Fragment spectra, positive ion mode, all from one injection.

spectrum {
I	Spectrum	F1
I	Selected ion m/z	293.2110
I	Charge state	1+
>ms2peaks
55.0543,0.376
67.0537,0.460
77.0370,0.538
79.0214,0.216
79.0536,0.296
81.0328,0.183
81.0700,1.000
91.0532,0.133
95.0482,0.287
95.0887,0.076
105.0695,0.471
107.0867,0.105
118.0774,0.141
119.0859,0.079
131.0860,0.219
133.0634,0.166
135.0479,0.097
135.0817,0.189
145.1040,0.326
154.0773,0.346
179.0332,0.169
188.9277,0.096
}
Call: Composition C18H29O3+; not identified further. (p = 1.00). Eluted at 8.2 min.
Peaks:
- 55.0543 = C4H7+
- 67.0537 = C5H7+
- 79.0536 = C6H7+
- 81.0328 = C5H5O+
- 81.0700 = C6H9+
- 91.0532 = C7H7+
- 95.0482 = C6H7O+ (C12H22O2 lost)
- 105.0695 = C8H9+ (C10H20O3 lost)
- 118.0774 = C9H10+•
- 119.0859 = C9H11+ (C9H18O3 lost)
- 131.0860 = C10H11+ (C8H18O3 lost)
- 154.0773 = C12H10+•

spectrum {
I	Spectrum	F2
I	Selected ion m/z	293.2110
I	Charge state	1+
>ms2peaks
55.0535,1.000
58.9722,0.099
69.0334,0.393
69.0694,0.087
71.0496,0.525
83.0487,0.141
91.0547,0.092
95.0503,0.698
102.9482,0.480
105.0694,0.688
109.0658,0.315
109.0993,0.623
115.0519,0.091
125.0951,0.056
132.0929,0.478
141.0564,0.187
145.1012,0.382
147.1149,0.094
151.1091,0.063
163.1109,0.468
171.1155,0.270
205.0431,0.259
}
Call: Composition C18H29O3+; not identified further. (p = 0.97). Eluted at 8.3 min.
Peaks:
- 55.0535 = C4H7+
- 69.0334 = C4H5O+
- 69.0694 = C5H9+
- 71.0496 = C4H7O+
- 83.0487 = C5H7O+
- 91.0547 = C7H7+
- 105.0694 = C8H9+ (C10H20O3 lost)
- 125.0951 = C8H13O+ (C10H16O2 lost)
- 132.0929 = C10H12+•
- 145.1012 = C11H13+ (C7H16O3 lost)
- 163.1109 = C11H15O+ (C7H14O2 lost)

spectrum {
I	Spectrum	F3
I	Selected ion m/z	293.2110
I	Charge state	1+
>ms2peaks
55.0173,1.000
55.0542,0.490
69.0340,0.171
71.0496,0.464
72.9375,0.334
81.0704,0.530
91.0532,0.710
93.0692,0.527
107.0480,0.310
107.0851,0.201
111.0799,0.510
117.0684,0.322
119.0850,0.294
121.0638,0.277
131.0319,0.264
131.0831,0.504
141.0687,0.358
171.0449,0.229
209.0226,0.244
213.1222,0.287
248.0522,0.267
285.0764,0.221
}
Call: Composition C18H29O3+; not identified further. (p = 0.92). Eluted at 8.3 min.
Peaks:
- 55.0173 = C3H3O+
- 55.0542 = C4H7+
- 69.0340 = C4H5O+
- 71.0496 = C4H7O+
- 81.0704 = C6H9+
- 91.0532 = C7H7+
- 93.0692 = C7H9+
- 107.0851 = C8H11+ (C10H18O3 lost)
- 111.0799 = C7H11O+ (C11H18O2 lost)
- 119.0850 = C9H11+ (C9H18O3 lost)
- 121.0638 = C8H9O+ (C10H20O2 lost)

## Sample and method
Organism or sample type: Austrobuxus carunculatus
Preparation in this study: Fruit extracted with ethyl acetate; Agilent 6540 Q-TOF LC-MS/MS, DDA, positive ionisation.
Study design: Ethyl acetate extract of Austrobuxus carunculatus fruit was analysed by data-dependent LC-MS/MS in positive ionisation mode for natural product profiling. No comparison groups are defined.
Sample: extract: ethyl acetate; material: fruit; method: Agilent 6540 Q-TOF, DDA, positive mode
Data set: Austrobuxus carunculatus submission
